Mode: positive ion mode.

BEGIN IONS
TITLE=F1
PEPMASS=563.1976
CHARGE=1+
337.0871 8
343.0768 100 C14H16FN2O5S+
353.0613 16
535.2034 16 C22H33F2N4O7S+ loss of CO
END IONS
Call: Level 4: C23H32F2N4O8S | [M+H]+. RT = 1.4 min

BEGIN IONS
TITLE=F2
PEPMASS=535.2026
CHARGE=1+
217.2256 24
303.3422 8
325.0681 7
343.0768 100 C18H11N6S+
535.2029 21 C26H28FN8O2S+ precursor
END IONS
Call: The ion is best explained as C26H28FN8O2S+. RT = 1.6 min

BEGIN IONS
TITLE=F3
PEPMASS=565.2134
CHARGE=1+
219.1100 4 C10H14F3N2+
301.0863 5 C18H15F2S+
343.0766 100 C20H14F3S+
353.0609 14 C21H12F3S+
537.2192 16 C31H32F3N2OS+ loss of CO
END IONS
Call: Ion C32H32F3N2O2S+; neutral C32H31F3N2O2S, RDBE 17; structure open. RT = 1.9 min

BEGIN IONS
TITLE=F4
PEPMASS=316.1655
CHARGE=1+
86.0969 36 C5H12N+
130.0653 29 C9H8N+
157.0758 45 C10H9N2+
158.0603 32 C10H8NO+
171.1126 46 C8H15N2O2+
175.0866 68 C10H11N2O+
243.1488 34
270.1602 47 C16H20N3O+ loss of CH2O2
298.1548 100
316.1645 49 C17H22N3O3+ precursor
END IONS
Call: [M+H]+ of C17H21N3O3; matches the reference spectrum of C1(CC(C)C)NC(=O)C2CC3(O)c4ccccc4NC3N2C1=O. No standard was run, so an isomer is possible. RT = 1.9 min

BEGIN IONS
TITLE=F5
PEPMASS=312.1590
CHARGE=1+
91.0546 19 C7H7+
119.0733 27 C8H9N+•
120.0809 11 C8H10N+
129.0701 27 C10H9+
130.0651 11 C9H8N+
146.0964 14 C10H12N+
147.0804 29 C10H11O+
163.0993 12 C10H13NO+•
266.1537 100 C18H20NO+ loss of CH2O2
312.1627 21 C19H22NO3+ precursor
END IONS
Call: Ion C19H22NO3+, likely [M+H]+ of C19H21NO3; structure open. RT = 2.1 min

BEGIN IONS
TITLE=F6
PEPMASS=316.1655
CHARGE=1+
86.0969 27 C5H12N+
155.1180 29 C8H15N2O+
157.0761 36 C10H9N2+
158.0604 26 C10H8NO+
171.1127 46 C8H15N2O2+
175.0867 63 C10H11N2O+
243.1491 25 C15H19N2O+ loss of C2H3NO2
270.1595 38
298.1550 100 C17H20N3O2+ loss of H2O
316.1615 32
END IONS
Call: Level 2: C17H21N3O3 | [M+H]+ | CC(C)CC1NC(=O)C2CC3(O)c4ccccc4NC3N2C1=O Stereochemistry is not determined. RT = 2.1 min

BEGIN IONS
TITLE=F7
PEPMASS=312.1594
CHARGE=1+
91.0548 17 C7H7+
119.0732 26 C8H9N+•
120.0812 10 C8H10N+
129.0700 24 C10H9+
130.0652 9 C9H8N+
146.0966 13 C10H12N+
147.0804 34 C10H11O+
163.0994 10
266.1539 100 C18H20NO+ loss of CH2O2
312.1598 17 C19H22NO3+ precursor
END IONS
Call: Ion C19H22NO3+, likely [M+H]+ of C19H21NO3; structure open. RT = 2.2 min

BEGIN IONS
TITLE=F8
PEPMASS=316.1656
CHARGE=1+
86.0971 27 C5H12N+
155.1179 29 C8H15N2O+
157.0758 42 C10H9N2+
158.0599 31 C10H8NO+
171.1130 52 C8H15N2O2+
175.0866 68 C10H11N2O+
243.1494 27 C15H19N2O+ loss of C2H3NO2
270.1604 33 C16H20N3O+ loss of CH2O2
298.1553 100 C17H20N3O2+ loss of H2O
316.1664 44 C17H22N3O3+ precursor
END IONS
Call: C17H21N3O3, [M+H]+, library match (level 2). SMILES CC(C)CC1NC(=O)C2CC3(O)c4ccccc4NC3N2C1=O Stereochemistry is not determined. RT = 2.2 min

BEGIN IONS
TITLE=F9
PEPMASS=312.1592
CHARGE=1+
91.0547 17 C7H7+
119.0733 25 C8H9N+•
120.0811 11 C8H10N+
129.0700 24 C10H9+
130.0652 10 C9H8N+
146.0965 15 C10H12N+
147.0805 34 C10H11O+
163.0990 14 C10H13NO+•
266.1539 100 C18H20NO+ loss of CH2O2
312.1600 19 C19H22NO3+ precursor
END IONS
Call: Ion C19H22NO3+, likely [M+H]+ of C19H21NO3; structure open. RT = 2.2 min

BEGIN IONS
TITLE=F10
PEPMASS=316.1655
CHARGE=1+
86.0970 34 C5H12N+
130.0652 30 C9H8N+
155.1179 32 C8H15N2O+
157.0761 44 C10H9N2+
171.1128 51 C8H15N2O2+
175.0867 66 C10H11N2O+
243.1492 31 C15H19N2O+ loss of C2H3NO2
270.1601 37 C16H20N3O+ loss of CH2O2
298.1547 100
316.1648 41 C17H22N3O3+ precursor
END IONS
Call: [M+H]+ of C17H21N3O3; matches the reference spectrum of CC(C)CC1NC(=O)C2CC3(O)c4ccccc4NC3N2C1=O. Stereochemistry is not determined. RT = 2.3 min

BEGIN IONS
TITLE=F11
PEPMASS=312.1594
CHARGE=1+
91.0547 14 C7H7+
119.0733 23 C8H9N+•
120.0812 9 C8H10N+
129.0700 20 C10H9+
130.0652 11 C9H8N+
146.0963 14 C10H12N+
147.0805 32 C10H11O+
163.0991 14 C10H13NO+•
266.1539 100 C18H20NO+ loss of CH2O2
312.1589 18 C19H22NO3+ precursor
END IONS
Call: Ion C19H22NO3+, likely [M+H]+ of C19H21NO3; structure open. RT = 2.3 min

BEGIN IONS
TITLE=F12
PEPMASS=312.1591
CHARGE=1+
91.0547 16 C7H7+
119.0732 24 C8H9N+•
120.0810 12 C8H10N+
129.0700 24 C10H9+
130.0652 10 C9H8N+
146.0964 14 C10H12N+
147.0804 33 C10H11O+
163.0992 13 C10H13NO+•
266.1537 100 C18H20NO+ loss of CH2O2
312.1598 16 C19H22NO3+ precursor
END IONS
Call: Ion C19H22NO3+, likely [M+H]+ of C19H21NO3; structure open. RT = 2.4 min

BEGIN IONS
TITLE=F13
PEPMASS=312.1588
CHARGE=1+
91.0548 19 C7H7+
119.0733 23 C8H9N+•
120.0815 13 C8H10N+
129.0702 25 C10H9+
130.0654 12 C9H8N+
146.0961 17 C10H12N+
147.0808 27 C10H11O+
217.8143 28
266.1539 100 C18H20NO+ loss of CH2O2
295.1078 13
END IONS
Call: Ion C19H22NO3+, likely [M+H]+ of C19H21NO3; structure open. RT = 2.6 min

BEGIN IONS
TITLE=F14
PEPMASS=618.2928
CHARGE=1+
70.0657 100 C4H8N+
91.0549 5 C7H7+
116.0711 13 C5H10NO2+
120.0811 7 C8H10N+
217.1335 27 C13H17N2O+
218.8755 15
231.1125 5
245.1289 5 C14H17N2O2+
263.1391 4 C14H19N2O3+
356.1588 7
END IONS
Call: Ion C33H40N5O7+, likely [M+H]+ of C33H39N5O7; structure open. RT = 2.7 min.
Ranked candidates for C33H39N5O7 [M+H]+: O=C1CCC(C(=O)NC(Cc2ccccc2)C(=O)N2CCCC2C(=O)NC(Cc2ccccc2)C(=O)N2CCCC2C(=O)O)N1 (in silico): 12%; CC(O)C(=O)NC(Cc1c[nH]c2ccccc12)C(=O)N1CCCC1C(=O)NC(Cc1ccccc1)C(=O)N1CCCC1C(=O)O (in silico): 8%; something else: 80%

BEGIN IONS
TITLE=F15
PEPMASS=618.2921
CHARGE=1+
70.0657 100 C4H8N+
116.0706 13 C5H10NO2+
120.0811 7 C8H10N+
217.1335 32 C13H17N2O+
231.1126 5 C13H15N2O2+
245.1286 12 C14H17N2O2+
273.1216 5
356.1621 6 C19H22N3O4+
END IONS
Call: Ion C33H40N5O7+, likely [M+H]+ of C33H39N5O7; structure open. RT = 2.8 min.
Ranked candidates for C33H39N5O7 [M+H]+: O=C1CCC(C(=O)NC(Cc2ccccc2)C(=O)N2CCCC2C(=O)NC(Cc2ccccc2)C(=O)N2CCCC2C(=O)O)N1 (in silico): 12%; CC(O)C(=O)NC(Cc1c[nH]c2ccccc12)C(=O)N1CCCC1C(=O)NC(Cc1ccccc1)C(=O)N1CCCC1C(=O)O (in silico): 8%; something else: 80%

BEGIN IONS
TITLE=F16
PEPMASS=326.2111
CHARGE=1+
79.0547 3 C6H7+
84.0811 2 C5H10N+
103.0545 12 C8H7+
107.0496 13 C7H7O+
131.0492 11 C9H7O+
134.0961 6 C9H12N+
178.1590 32 C12H20N+
217.0963 8
303.3323 3
326.2116 100 C21H28NO2+ precursor
END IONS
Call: Composition C21H28NO2+; not identified further. RT = 2.8 min

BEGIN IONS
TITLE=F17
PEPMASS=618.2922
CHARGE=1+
70.0657 100 C4H8N+
116.0707 16 C5H10NO2+
120.0810 6 C8H10N+
217.1336 31 C13H17N2O+
231.1118 5
245.1284 11 C14H17N2O2+
356.1601 8
END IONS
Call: Ion C33H40N5O7+, likely [M+H]+ of C33H39N5O7; structure open. RT = 2.9 min.
Ranked candidates for C33H39N5O7 [M+H]+: O=C1CCC(C(=O)NC(Cc2ccccc2)C(=O)N2CCCC2C(=O)NC(Cc2ccccc2)C(=O)N2CCCC2C(=O)O)N1 (in silico): 12%; CC(O)C(=O)NC(Cc1c[nH]c2ccccc12)C(=O)N1CCCC1C(=O)NC(Cc1ccccc1)C(=O)N1CCCC1C(=O)O (in silico): 8%; something else: 80%

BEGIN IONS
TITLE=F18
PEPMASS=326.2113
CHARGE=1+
79.0544 2 C6H7+
103.0546 11 C8H7+
107.0495 10 C7H7O+
131.0492 9 C9H7O+
178.1590 33 C12H20N+
219.0055 3
326.2111 100 C21H28NO2+ precursor
END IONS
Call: Composition C21H28NO2+; not identified further. RT = 2.9 min

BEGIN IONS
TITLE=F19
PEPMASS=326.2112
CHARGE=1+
79.0549 3 C6H7+
103.0546 14 C8H7+
107.0495 10 C7H7O+
131.0493 10 C9H7O+
178.1590 31 C12H20N+
326.2112 100 C21H28NO2+ precursor
END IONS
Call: Composition C21H28NO2+; not identified further. Class: Phenylpropanoic acids. RT = 3.0 min

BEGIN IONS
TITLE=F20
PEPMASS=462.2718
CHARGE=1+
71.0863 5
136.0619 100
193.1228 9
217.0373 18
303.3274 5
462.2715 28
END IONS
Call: No annotation. RT = 3.3 min

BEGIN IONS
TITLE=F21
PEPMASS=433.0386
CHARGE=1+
162.0372 53 C9H8NS+
178.0319 94 C9H8NOS+
186.0371 53 C11H8NS+
203.0641 28 C11H11N2S+
204.0478 30 C11H10NOS+
213.0476 21 C14H10Cl+
234.0133 28
300.9958 30 C15H8ClNO2S+•
312.9961 100 C16H8ClNO2S+•
433.0377 58 C17H19Cl2N2O5S+ precursor
END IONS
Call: Ion C17H19Cl2N2O5S+, likely [M+H]+ of C17H18Cl2N2O5S; structure open. RT = 3.4 min.
Ranked candidates for C17H18Cl2N2O5S [M+H]+: CC(=O)OCC(NC(=O)C(Cl)Cl)C(OC(C)=O)c1ccc2nc(C)sc2c1 (in silico): 16%; something else: 84%

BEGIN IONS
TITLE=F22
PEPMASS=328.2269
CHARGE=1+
105.0701 11 C8H9+
136.1120 7 C9H14N+
150.1272 6 C10H16N+
163.1486 7 C12H19+
164.1435 10 C11H18N+
178.1589 7 C12H20N+
179.1668 12
219.1023 12
282.2214 28 C20H28N+ loss of CH2O2
328.2271 100 C21H30NO2+ precursor
END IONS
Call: Ion C21H30NO2+, likely [M+H]+ of C21H29NO2; structure open. RT = 3.5 min

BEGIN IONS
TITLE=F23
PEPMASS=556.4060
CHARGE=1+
57.0342 10 C3H5O+
59.0498 100 C3H7O+
115.0757 14 C6H11O2+
117.0912 26 C6H13O2+
175.1326 5 C9H19O3+
END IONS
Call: Ion C27H58NO10+, likely [M+NH4]+ of C27H54O10; structure open. RT = 3.9 min.
Ranked candidates for C27H54O10 [M+NH4]+: CC(O)COC(C)COC(C)COC(C)COC(C)COC(C)COC(C)COC(C)COCC1CO1 (in silico): 11%; CC(CO)OCC(C)OCC(C)OCC(C)OCC(C)OCC(C)OCC(C)OCC(C)OCC1CO1 (in silico): 3%; something else: 86%

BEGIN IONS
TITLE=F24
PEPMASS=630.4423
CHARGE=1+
57.0341 5 C3H5O+
59.0498 100 C3H7O+
76.9708 5
84.9709 4
117.0912 18 C6H13O2+
131.0706 32 C6H11O3+
175.1330 4 C9H19O3+
177.0908 5 C11H13O2+
219.0980 17
303.3310 6
END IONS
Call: Ion C30H64NO12+, likely [M+NH4]+ of C30H60O12; structure open. RT = 4.1 min.
Ranked candidates for C30H60O12 [M+NH4]+: CC(O)COC(C)COC(C)COC(C)COC(C)COC(C)COC(C)COC(C)COC(C)COC(C)C(=O)O (in silico): 11%; CC(O)COC(C)COC(C)COC(C)COC(C)COC(C)COC(C)COC(C)COC(C)COCCC(=O)O: 4%; something else: 85%

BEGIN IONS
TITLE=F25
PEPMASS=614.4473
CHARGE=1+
57.0342 7 C3H5O+
59.0498 100 C3H7O+
115.0753 14 C6H11O2+
117.0912 25 C6H13O2+
175.1330 5 C9H19O3+
303.3434 4
END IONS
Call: Ion C30H64NO11+, likely [M+NH4]+ of C30H60O11; structure open. Class: Organooxygen compounds. RT = 4.2 min.
Ranked candidates for C30H60O11 [M+NH4]+: CC(O)COC(C)COC(C)COC(C)COC(C)COC(C)COC(C)COC(C)COC(C)COCC1CO1 (in silico): 16%; CC(CO)OCC(C)OCC(C)OCC(C)OCC(C)OCC(C)OCC(C)OCC(C)OCC(C)OCC1CO1 (in silico): 6%; something else: 78%

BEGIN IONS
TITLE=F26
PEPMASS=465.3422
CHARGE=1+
57.0341 100 C3H5O+
59.0498 32 C3H7O+
81.0705 6 C6H9+
99.0807 14 C6H11O+
115.0755 9 C6H11O2+
157.1219 9 C9H17O2+
END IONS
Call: Composition C24H49O8+; not identified further. RT = 4.5 min

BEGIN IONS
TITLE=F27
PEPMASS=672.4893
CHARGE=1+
57.0342 13 C3H5O+
59.0498 100 C3H7O+
97.0651 13 C6H9O+
115.0756 51 C6H11O2+
117.0911 20 C6H13O2+
175.1325 4 C9H19O3+
217.8063 14
303.3256 4
END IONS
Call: Ion C33H70NO12+, likely [M+NH4]+ of C33H66O12; structure open. Class: Organooxygen compounds. RT = 4.7 min.
Ranked candidates for C33H66O12 [M+NH4]+: CC(O)COC(C)COC(C)COC(C)COC(C)COC(C)COC(C)COC(C)COC(C)COC(C)COCC1CO1 (in silico): 8%; CC(CO)OCC(C)OCC(C)OCC(C)OCC(C)OCC(C)OCC(C)OCC(C)OCC(C)OCC(C)OCC1CO1 (in silico): 3%; something else: 89%

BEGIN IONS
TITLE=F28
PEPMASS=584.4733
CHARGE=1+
57.0706 46 C4H9+
59.0499 14 C3H7O+
71.0861 56 C5H11+
73.0655 13 C4H9O+
74.0970 27
85.1016 58 C6H13+
89.0602 100 C4H9O2+
133.0856 12 C6H13O3+
177.1129 11 C8H17O4+
303.3296 18
END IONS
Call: Composition C30H66NO9+; not identified further. RT = 5.4 min

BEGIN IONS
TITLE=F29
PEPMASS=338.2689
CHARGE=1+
55.0549 7 C4H7+
57.0706 11 C4H9+
69.0705 12 C5H9+
87.0809 23 C5H11O+
180.1383 10 C11H18NO+
192.1748 14 C13H22N+
252.1592 17 C14H22NO3+ loss of C6H14
264.1958 11 C16H26NO2+ loss of C4H10O
306.2426 34 C19H32NO2+ loss of CH4O
338.2685 100 C20H36NO3+ precursor
END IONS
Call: Composition C20H36NO3+; not identified further. RT = 5.5 min

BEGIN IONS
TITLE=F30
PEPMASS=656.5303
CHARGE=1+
57.0341 13 C3H5O+
57.0706 76 C4H9+
59.0499 30 C3H7O+
71.0861 100 C5H11+
74.0970 31
85.1017 85 C6H13+
87.0442 12 C4H7O2+
89.0602 51
117.0908 15 C6H13O2+
141.1635 15 C10H21+
END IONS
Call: Composition C34H74NO10+; not identified further. RT = 5.6 min

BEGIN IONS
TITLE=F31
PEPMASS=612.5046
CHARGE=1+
57.0705 44 C4H9+
59.0498 24 C3H7O+
71.0862 42 C5H11+
74.0971 27
83.0861 7 C6H11+
85.1017 34 C6H13+
87.0445 10 C4H7O2+
89.0602 100
131.1069 10 C7H15O2+
303.3374 8
END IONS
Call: Composition C32H70NO9+; not identified further. RT = 5.6 min

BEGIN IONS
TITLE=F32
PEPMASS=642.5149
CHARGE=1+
57.0706 89 C4H9+
59.0498 18 C3H7O+
71.0861 100 C5H11+
74.0972 24
85.1017 62 C6H13+
89.0602 67 C4H9O2+
99.1173 9 C7H15+
133.0861 32 C6H13O3+
177.1120 8 C8H17O4+
303.3197 13
END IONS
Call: Composition C33H72NO10+; not identified further. RT = 5.6 min

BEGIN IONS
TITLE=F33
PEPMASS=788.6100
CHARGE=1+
57.0705 36 C4H9+
59.0498 20 C3H7O+
71.0862 30 C5H11+
73.0655 10 C4H9O+
74.0969 44
85.1017 23 C6H13+
87.0446 14 C4H7O2+
89.0602 100 C4H9O2+
117.0911 10 C6H13O2+
133.0860 41 C6H13O3+
END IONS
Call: Composition C40H86NO13+; not identified further. Class: Organooxygen compounds. RT = 5.7 min

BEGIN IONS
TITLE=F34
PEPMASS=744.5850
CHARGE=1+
57.0706 34 C4H9+
71.0862 11 C5H11+
74.0970 100
85.1016 9 C6H13+
89.0600 40 C4H9O2+
133.0861 19 C6H13O3+
217.1954 38 C16H25+
303.3145 7
644.1302 6
693.2031 6
END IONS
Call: Composition C38H82NO12+; not identified further. RT = 5.8 min

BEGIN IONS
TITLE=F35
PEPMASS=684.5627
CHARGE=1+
57.0706 100 C4H9+
59.0498 34 C3H7O+
71.0861 87 C5H11+
74.0970 55
85.1016 54 C6H13+
89.0602 90
101.0963 15 C6H13O+
117.0912 16 C6H13O2+
133.0862 17
303.3183 15
END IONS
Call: Composition C36H78NO10+; not identified further. Class: Organooxygen compounds. RT = 6.0 min

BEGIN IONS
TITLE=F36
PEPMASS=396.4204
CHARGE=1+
57.0706 27 C4H9+
69.0703 17 C5H9+
71.0861 16 C5H11+
85.1015 13 C6H13+
144.1381 15 C8H18NO+
219.0584 20
303.3210 7
332.8804 5
378.4092 5
396.4189 100 C26H54NO+ precursor
END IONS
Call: Composition C26H54NO+; not identified further. RT = 7.3 min

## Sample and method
Organism: Staphylococcus
Mass spectrometer: Q Exactive HF
Preparation in this study: Butanol extraction of culture supernatant; LC-MS/MS on Q Exactive HF.
Study: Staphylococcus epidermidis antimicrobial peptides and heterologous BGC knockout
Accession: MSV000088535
